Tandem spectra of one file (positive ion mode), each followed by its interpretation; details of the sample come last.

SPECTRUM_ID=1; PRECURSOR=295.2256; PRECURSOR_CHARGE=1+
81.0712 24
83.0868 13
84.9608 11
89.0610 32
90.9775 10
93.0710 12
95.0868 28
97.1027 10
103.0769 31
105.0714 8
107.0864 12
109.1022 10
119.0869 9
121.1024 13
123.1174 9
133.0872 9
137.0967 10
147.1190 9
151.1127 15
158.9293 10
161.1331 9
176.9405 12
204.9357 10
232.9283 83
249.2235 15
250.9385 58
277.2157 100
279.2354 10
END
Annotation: Composition C18H31O3+; not identified further. Estimated probability 0.97. RT = 350 s.
Peak formulas, by exact mass: 277.2157 = C18H29O2+; 249.2235 = C17H29O+; 161.1331 = C12H17+; 151.1127 = C10H15O+; 137.0967 = C9H13O+; 123.1174 = C9H15+; 121.1024 = C9H13+; 119.0869 = C9H11+; 109.1022 = C8H13+; 107.0864 = C8H11+; 105.0714 = C8H9+; 103.0769 = C5H11O2+; 97.1027 = C7H13+; 95.0868 = C7H11+; 93.0710 = C7H9+; 83.0868 = C6H11+; 81.0712 = C6H9+

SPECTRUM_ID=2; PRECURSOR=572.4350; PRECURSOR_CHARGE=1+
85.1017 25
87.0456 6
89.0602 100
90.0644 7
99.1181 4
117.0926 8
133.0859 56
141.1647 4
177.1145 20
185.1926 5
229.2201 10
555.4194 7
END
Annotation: Composition C28H62NO10+; not identified further. Likely class: Organooxygen compounds. Estimated probability 1.00. RT = 363 s.
Peak formulas, by exact mass: 177.1145 = C11H15NO+•; 141.1647 = C10H21+; 133.0859 = C6H13O3+; 117.0926 = C6H13O2+; 99.1181 = C7H15+; 89.0602 = C4H9O2+; 87.0456 = C4H7O2+; 85.1017 = C6H13+

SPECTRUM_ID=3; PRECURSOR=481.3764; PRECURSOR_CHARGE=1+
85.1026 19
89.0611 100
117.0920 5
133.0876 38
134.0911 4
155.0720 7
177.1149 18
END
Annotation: Likely formula C25H52O8 ([M+H]+, ion C25H53O8+). Likely class: Organooxygen compounds. Estimated probability 0.92. RT = 391 s.
Candidates for C25H52O8 [M+H]+, with the chance of each: CCCCCCCCCCCOCCOCCOCCOCCOCCOCCOCCO: 30%; other: 70%
Peak formulas, by exact mass: 155.0720 = C8H11O3+; 133.0876 = C6H13O3+; 117.0920 = C6H13O2+; 89.0611 = C4H9O2+; 85.1026 = C6H13+

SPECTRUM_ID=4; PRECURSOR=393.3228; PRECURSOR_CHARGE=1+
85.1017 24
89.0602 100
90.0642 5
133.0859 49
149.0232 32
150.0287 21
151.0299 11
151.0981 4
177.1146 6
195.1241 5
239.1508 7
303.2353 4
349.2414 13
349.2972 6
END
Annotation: Likely formula C21H44O6 ([M+H]+, ion C21H45O6+). Likely class: Organooxygen compounds. Estimated probability 0.95. RT = 394 s.
Candidates for C21H44O6 [M+H]+, with the chance of each: 2-[2-[2-[2-(2-undecoxyethoxy)ethoxy]ethoxy]ethoxy]ethanol, CCCCCCCCCCCOCCOCCOCCOCCOCCO: 51%; CCCCCCCCC(C)COCCOCCOCCOCCOCCO: 4%; CCCCCCCC(C)CCOCCOCCOCCOCCOCCO: 3%; CCCCCCC(C)CCCOCCOCCOCCOCCOCCO: 3%; other: 39%
Peak formulas, by exact mass: 349.2972 = C19H41O5+; 239.1508 = C10H23O6+; 195.1241 = C8H19O5+; 151.0981 = C6H15O4+; 85.1017 = C6H13+

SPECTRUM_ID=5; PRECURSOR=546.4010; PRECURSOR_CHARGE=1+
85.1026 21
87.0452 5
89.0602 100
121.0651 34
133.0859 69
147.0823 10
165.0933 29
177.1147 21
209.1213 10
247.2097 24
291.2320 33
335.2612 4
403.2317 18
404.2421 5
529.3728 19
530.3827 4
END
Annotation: Composition C29H56NO8+; not identified further. Likely class: Benzene and substituted derivatives. Estimated probability 1.00. RT = 405 s.
Peak formulas, by exact mass: 529.3728 = C29H53O8+; 403.2317 = C20H35O8+; 291.2320 = C19H31O2+; 209.1213 = C15H15N+•; 147.0823 = C10H11O+; 121.0651 = C8H9O+; 87.0452 = C4H7O2+; 85.1026 = C6H13+

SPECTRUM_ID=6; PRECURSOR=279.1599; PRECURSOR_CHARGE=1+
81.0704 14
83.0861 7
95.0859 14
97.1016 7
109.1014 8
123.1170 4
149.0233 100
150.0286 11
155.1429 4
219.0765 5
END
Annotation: Formula C16H22O4, ion [M+H]+. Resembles Dibutyl phthalate (CCCCOC(=O)c1ccccc1C(=O)OCCCC) but not peak for peak; possibly an isomer. Compound class: Benzenoids / Benzene and substituted derivatives. RT = 428 s.
Peak formulas, by exact mass: 149.0233 = C8H5O3+; 123.1170 = C9H15+; 109.1014 = C8H13+; 95.0859 = C7H11+; 81.0704 = C6H9+

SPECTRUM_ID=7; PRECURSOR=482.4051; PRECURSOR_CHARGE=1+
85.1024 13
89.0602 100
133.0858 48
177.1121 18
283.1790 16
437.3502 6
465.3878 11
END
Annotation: Likely formula C25H52O7 ([M+NH4]+, ion C25H56NO7+). Likely class: Organooxygen compounds. Estimated probability 0.97. RT = 444 s.
Candidates for C25H52O7 [M+NH4]+, with the chance of each: CCCCCCCCCCCCCOCCOCCOCCOCCOCCOCCO: 30%; CC(C)CCCCCCCCCCOCCOCCOCCOCCOCCOCCO: 9%; other: 61%
Peak formulas, by exact mass: 437.3502 = C23H49O7+; 85.1024 = C6H13+

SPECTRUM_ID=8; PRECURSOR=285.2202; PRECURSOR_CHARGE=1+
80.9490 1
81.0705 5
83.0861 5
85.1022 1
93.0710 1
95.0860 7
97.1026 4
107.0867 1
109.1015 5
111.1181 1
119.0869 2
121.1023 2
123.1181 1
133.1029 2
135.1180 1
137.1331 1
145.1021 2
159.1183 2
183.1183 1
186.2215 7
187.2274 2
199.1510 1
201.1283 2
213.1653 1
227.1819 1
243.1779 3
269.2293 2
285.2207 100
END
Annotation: Composition C18H30NaO+; not identified further. Another ion of the same compound would help confirm this. Estimated probability 0.97. RT = 445 s.
Peak formulas, by exact mass: 285.2207 = C18H30NaO+ (precursor); 159.1183 = C12H15+; 145.1021 = C11H13+; 137.1331 = C10H17+; 135.1180 = C10H15+; 133.1029 = C10H13+; 123.1181 = C9H15+; 121.1023 = C9H13+; 119.0869 = C9H11+; 111.1181 = C8H15+; 109.1015 = C8H13+; 107.0867 = C8H11+; 97.1026 = C7H13+; 95.0860 = C7H11+; 93.0710 = C7H9+; 85.1022 = C6H13+; 83.0861 = C6H11+; 81.0705 = C6H9+

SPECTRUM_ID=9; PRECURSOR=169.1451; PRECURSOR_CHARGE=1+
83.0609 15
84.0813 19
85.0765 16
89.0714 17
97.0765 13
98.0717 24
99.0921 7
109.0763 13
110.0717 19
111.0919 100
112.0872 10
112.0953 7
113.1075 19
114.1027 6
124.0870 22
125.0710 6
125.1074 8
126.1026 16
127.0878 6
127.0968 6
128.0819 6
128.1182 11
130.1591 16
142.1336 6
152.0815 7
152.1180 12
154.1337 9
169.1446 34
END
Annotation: Composition C8H17N4+; not identified further. Estimated probability 0.99. RT = 543 s.
Peak formulas, by exact mass: 169.1446 = C8H17N4+ (precursor); 152.1180 = C8H14N3+; 142.1336 = C7H16N3+; 128.1182 = C6H14N3+; 126.1026 = C6H12N3+; 125.1074 = C7H13N2+; 124.0870 = C6H10N3+; 114.1027 = C5H12N3+; 113.1075 = C6H13N2+; 112.0872 = C5H10N3+; 111.0919 = C6H11N2+; 110.0717 = C5H8N3+; 109.0763 = C6H9N2+; 99.0921 = C5H11N2+; 98.0717 = C4H8N3+; 97.0765 = C5H9N2+; 85.0765 = C4H9N2+; 84.0813 = C5H10N+; 83.0609 = C4H7N2+

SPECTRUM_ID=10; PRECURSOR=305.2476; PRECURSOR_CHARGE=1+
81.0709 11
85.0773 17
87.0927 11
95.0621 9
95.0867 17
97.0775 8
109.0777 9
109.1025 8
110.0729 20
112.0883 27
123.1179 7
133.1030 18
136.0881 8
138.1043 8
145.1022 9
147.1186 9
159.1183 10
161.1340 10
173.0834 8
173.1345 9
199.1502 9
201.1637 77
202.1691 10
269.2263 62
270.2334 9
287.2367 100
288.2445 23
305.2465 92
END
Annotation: Likely formula C20H32O2 ([M+H]+, ion C20H33O2+). Estimated probability 0.85. RT = 586 s.
Candidates for C20H32O2 [M+H]+, with the chance of each: mestanolone, CC12CCC(=O)CC1CCC1C2CCC2(C)C1CCC2(C)O: 46%; Drostanolone, CC1CC2(C)C(CCC3C4CCC(O)C4(C)CCC32)CC1=O: 11%; other: 43%
Peak formulas, by exact mass: 305.2465 = C20H33O2+ (precursor); 288.2445 = C20H32O+•; 287.2367 = C20H31O+; 269.2263 = C20H29+; 201.1637 = C15H21+; 173.1345 = C13H17+; 161.1340 = C12H17+; 159.1183 = C12H15+; 147.1186 = C11H15+; 145.1022 = C11H13+; 133.1030 = C10H13+; 123.1179 = C9H15+; 109.1025 = C8H13+; 95.0867 = C7H11+; 81.0709 = C6H9+

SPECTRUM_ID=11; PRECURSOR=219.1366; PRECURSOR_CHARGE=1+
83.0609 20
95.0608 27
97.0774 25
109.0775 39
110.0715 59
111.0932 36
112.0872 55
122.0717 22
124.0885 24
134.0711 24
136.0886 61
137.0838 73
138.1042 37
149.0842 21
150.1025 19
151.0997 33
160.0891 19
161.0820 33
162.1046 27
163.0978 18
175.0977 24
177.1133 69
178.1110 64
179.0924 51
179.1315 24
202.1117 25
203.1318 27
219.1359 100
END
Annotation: Composition C10H15N6+; not identified further. Estimated probability 0.97. RT = 594 s.
Peak formulas, by exact mass: 219.1359 = C10H15N6+ (precursor); 175.0977 = C9H11N4+; 163.0978 = C8H11N4+; 162.1046 = C9H12N3+; 161.0820 = C8H9N4+; 151.0997 = C7H11N4+; 150.1025 = C8H12N3+; 138.1042 = C7H12N3+; 137.0838 = C6H9N4+; 136.0886 = C7H10N3+; 134.0711 = C7H8N3+; 124.0885 = C6H10N3+; 122.0717 = C6H8N3+; 112.0872 = C5H10N3+; 111.0932 = C6H11N2+; 110.0715 = C5H8N3+; 109.0775 = C6H9N2+; 97.0774 = C5H9N2+; 95.0608 = C5H7N2+; 83.0609 = C4H7N2+

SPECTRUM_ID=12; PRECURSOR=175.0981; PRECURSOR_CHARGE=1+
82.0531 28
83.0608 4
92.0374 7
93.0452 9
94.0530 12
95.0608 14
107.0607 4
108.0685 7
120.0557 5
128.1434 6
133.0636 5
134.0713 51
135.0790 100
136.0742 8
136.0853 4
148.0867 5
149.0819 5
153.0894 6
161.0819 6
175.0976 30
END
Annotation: Composition C9H11N4+; not identified further. Estimated probability 0.96. RT = 627 s.
Peak formulas, by exact mass: 175.0976 = C9H11N4+ (precursor); 161.0819 = C8H9N4+; 149.0819 = C7H9N4+; 148.0867 = C8H10N3+; 135.0790 = C7H9N3+•; 134.0713 = C7H8N3+; 120.0557 = C6H6N3+; 107.0607 = C6H7N2+; 95.0608 = C5H7N2+; 94.0530 = C5H6N2+•; 93.0452 = C5H5N2+; 83.0608 = C4H7N2+

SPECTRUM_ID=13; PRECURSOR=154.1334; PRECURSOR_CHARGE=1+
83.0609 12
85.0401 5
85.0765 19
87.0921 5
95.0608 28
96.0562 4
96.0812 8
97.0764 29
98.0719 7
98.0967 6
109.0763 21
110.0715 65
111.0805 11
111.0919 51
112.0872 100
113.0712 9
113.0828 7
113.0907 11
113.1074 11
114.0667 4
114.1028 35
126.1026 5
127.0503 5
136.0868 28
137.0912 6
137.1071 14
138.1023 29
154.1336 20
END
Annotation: Likely formula C8H15N3 ([M+H]+, ion C8H16N3+). Estimated probability 0.81. RT = 627 s.
Peak formulas, by exact mass: 154.1336 = C8H16N3+ (precursor); 138.1023 = C7H12N3+; 137.1071 = C8H13N2+; 126.1026 = C6H12N3+; 114.1028 = C5H12N3+; 113.1074 = C6H13N2+; 112.0872 = C5H10N3+; 111.0919 = C6H11N2+; 110.0715 = C5H8N3+; 109.0763 = C6H9N2+; 98.0967 = C6H12N+; 98.0719 = C4H8N3+; 97.0764 = C5H9N2+; 96.0812 = C6H10N+; 96.0562 = C4H6N3+; 95.0608 = C5H7N2+; 87.0921 = C4H11N2+; 85.0765 = C4H9N2+; 83.0609 = C4H7N2+

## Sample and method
Organism or sample type: Homo sapiens
Mass spectrometer: Q Exactive
Study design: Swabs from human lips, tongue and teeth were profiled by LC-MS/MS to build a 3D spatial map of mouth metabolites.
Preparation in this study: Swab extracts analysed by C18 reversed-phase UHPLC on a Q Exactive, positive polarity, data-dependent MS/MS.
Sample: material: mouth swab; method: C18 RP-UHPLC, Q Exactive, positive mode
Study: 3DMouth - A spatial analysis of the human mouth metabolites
